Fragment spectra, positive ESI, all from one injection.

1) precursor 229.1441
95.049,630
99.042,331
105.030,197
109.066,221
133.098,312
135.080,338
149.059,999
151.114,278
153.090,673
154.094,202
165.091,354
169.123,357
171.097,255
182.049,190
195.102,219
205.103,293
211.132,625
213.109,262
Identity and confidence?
Composition C12H21O4+; not identified further. (p = 0.94). RT 2.3 min.
Fragment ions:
95.049: C6H7O+ loss of C6H14O3
109.066: C7H9O+ loss of C5H12O3
135.080: C9H11O+ loss of C3H10O3
149.059: C9H9O2+ loss of C3H12O2
153.090: C9H13O2+ loss of C3H8O2
165.091: C10H13O2+ loss of C2H8O2
169.123: C10H17O2+ loss of C2H4O2
195.102: C11H15O3+ loss of CH6O
211.132: C12H19O3+ loss of H2O

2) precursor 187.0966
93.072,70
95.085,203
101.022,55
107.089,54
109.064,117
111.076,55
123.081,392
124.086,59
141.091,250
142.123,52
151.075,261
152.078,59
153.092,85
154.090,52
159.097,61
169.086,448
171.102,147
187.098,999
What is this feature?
Composition C9H15O4+; not identified further. (p = 0.99). RT 2.4 min.
Fragment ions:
95.085: C7H11+ loss of C2H4O4
109.064: C7H9O+ loss of C2H6O3
123.081: C8H11O+ loss of CH2O2 + H2O
141.091: C8H13O2+ loss of CH2O2
151.075: C9H11O2+ loss of 2 H2O
169.086: C9H13O3+ loss of H2O
187.098: C9H15O4+ precursor

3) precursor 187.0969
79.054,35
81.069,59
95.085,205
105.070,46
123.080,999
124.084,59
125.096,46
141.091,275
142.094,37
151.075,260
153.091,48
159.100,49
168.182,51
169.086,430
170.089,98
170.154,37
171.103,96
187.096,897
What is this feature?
Composition C9H15O4+; not identified further. (p = 1.00). RT 2.4 min.
Fragment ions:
81.069: C6H9+ loss of C3H6O4
95.085: C7H11+ loss of C2H4O4
105.070: C8H9+ loss of CH6O4
123.080: C8H11O+ loss of CH2O2 + H2O
125.096: C8H13O+ loss of CH2O3
141.091: C8H13O2+ loss of CH2O2
151.075: C9H11O2+ loss of 2 H2O
169.086: C9H13O3+ loss of H2O
187.096: C9H15O4+ precursor

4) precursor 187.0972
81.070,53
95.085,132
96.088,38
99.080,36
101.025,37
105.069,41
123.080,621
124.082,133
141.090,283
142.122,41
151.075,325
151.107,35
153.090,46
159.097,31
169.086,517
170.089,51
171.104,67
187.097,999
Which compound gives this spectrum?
Composition C9H15O4+; not identified further. (p = 1.00). RT 2.5 min.
Fragment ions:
81.070: C6H9+ loss of C3H6O4
95.085: C7H11+ loss of C2H4O4
99.080: C6H11O+ loss of C3H4O3
105.069: C8H9+ loss of CH6O4
123.080: C8H11O+ loss of CH2O2 + H2O
141.090: C8H13O2+ loss of CH2O2
151.075: C9H11O2+ loss of 2 H2O
169.086: C9H13O3+ loss of H2O
187.097: C9H15O4+ precursor

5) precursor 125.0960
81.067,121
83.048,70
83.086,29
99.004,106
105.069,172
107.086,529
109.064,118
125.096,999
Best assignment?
Composition C8H13O+; not identified further. (p = 0.93). RT 2.5 min.
Fragment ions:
83.048: C5H7O+ loss of C3H6
83.086: C6H11+ loss of C2H2O
107.086: C8H11+ loss of H2O
125.096: C8H13O+ precursor

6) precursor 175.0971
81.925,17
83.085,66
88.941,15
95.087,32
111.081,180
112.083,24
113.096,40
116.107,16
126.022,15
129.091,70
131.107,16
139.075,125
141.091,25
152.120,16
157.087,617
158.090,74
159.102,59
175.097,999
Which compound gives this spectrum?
Composition C8H15O4+; not identified further. Class: Fatty Acyls. (p = 1.00). RT 2.7 min.
Fragment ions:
83.085: C6H11+ loss of C2H4O4
111.081: C7H11O+ loss of CH2O2 + H2O
113.096: C7H13O+ loss of CH2O3
129.091: C7H13O2+ loss of CH2O2
139.075: C8H11O2+ loss of 2 H2O
157.087: C8H13O3+ loss of H2O
175.097: C8H15O4+ precursor

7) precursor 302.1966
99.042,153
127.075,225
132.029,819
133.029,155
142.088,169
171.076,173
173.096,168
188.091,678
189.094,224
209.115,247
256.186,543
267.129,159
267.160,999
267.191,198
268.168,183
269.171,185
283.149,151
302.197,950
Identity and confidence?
Composition C15H28NO5+; not identified further. (p = 0.98). RT 3.1 min.
Fragment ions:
127.075: C7H11O2+ loss of C8H17NO3
132.029: C4H6NO4+ loss of C11H22O
133.029: C8H5O2+ loss of C7H23NO3
173.096: C12H13O+ loss of C3H15NO4
188.091: C8H14NO4+ loss of C7H14O
267.160: C15H23O4+ loss of H2O + NH3
268.168: C15H24O4+•
302.197: C15H28NO5+ precursor
Structure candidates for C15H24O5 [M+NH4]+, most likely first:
Dihydroartemisinin, CC1CCC2C(C)C(O)OC3OC4(C)CCC1C32OO4: 0.24
CC1CCC2C(C)(O)COC3OC4(C)CCC1C32OO4: 0.08
CC1CCC2C(C)C(O)OC3OCC4(C)CC1C32OO4: 0.05
something else: 0.63

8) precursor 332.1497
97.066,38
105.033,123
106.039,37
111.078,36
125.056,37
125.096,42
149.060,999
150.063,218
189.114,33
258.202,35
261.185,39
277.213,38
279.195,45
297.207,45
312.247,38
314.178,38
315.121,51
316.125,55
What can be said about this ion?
Composition C18H22NO5+; not identified further. (p = 0.98). RT 3.7 min.
Fragment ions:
105.033: C7H5O+
125.096: C8H13O+
149.060: C9H9O2+ loss of C9H13NO3
315.121: C18H19O5+ loss of NH3

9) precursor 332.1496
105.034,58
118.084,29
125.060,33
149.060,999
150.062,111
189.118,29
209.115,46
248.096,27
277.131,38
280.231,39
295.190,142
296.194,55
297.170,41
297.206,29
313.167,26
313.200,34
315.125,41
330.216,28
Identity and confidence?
Composition C18H22NO5+; not identified further. (p = 0.97). RT 3.8 min.
Fragment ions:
105.034: C7H5O+
149.060: C9H9O2+ loss of C9H13NO3
315.125: C18H19O5+ loss of NH3

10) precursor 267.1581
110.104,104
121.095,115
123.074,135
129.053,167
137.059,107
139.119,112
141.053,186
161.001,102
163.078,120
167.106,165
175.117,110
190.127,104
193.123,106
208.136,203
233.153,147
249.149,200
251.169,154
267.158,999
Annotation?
Unassigned. RT 3.9 min.

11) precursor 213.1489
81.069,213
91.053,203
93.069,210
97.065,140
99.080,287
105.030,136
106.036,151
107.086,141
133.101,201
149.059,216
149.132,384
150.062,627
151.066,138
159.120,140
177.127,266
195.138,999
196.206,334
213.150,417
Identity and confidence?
Composition C12H21O3+; not identified further. (p = 0.99). RT 4.3 min.
Fragment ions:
81.069: C6H9+ loss of C6H12O3
91.053: C7H7+ loss of C5H14O3
93.069: C7H9+ loss of C5H12O3
97.065: C6H9O+ loss of C6H12O2
99.080: C6H11O+ loss of C6H10O2
107.086: C8H11+ loss of C4H10O3
133.101: C10H13+ loss of C2H8O3
149.132: C11H17+ loss of CH2O2 + H2O
177.127: C12H17O+ loss of 2 H2O
195.138: C12H19O2+ loss of H2O
213.150: C12H21O3+ precursor
Structure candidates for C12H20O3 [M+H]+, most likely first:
5-(6-Methyl-6-hydroxyheptyl)furan-2(5H)-one, CC(C)(O)CCCCCC1C=CC(=O)O1: 0.18
something else: 0.82

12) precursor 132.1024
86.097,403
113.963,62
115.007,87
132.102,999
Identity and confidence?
C6H14NO2+; most likely C6H13NO2 as [M+H]+. No structure assigned. (p = 0.97). RT 4.4 min.
Fragment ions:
86.097: C5H12N+ loss of CH2O2
132.102: C6H14NO2+ precursor
Structure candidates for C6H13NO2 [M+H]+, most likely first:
Isoleucine, CCC(C)C(N)C(=O)O: 0.26
Leucine, CC(C)CC(N)C(=O)O: 0.05
something else: 0.69

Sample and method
Species: Homo sapiens
MS platform: maXis
Preparation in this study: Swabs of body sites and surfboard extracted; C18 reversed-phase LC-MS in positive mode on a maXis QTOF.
Material: skin swab: Mouth
Method: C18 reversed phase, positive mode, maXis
Project: Surferbiome Ireland
Repository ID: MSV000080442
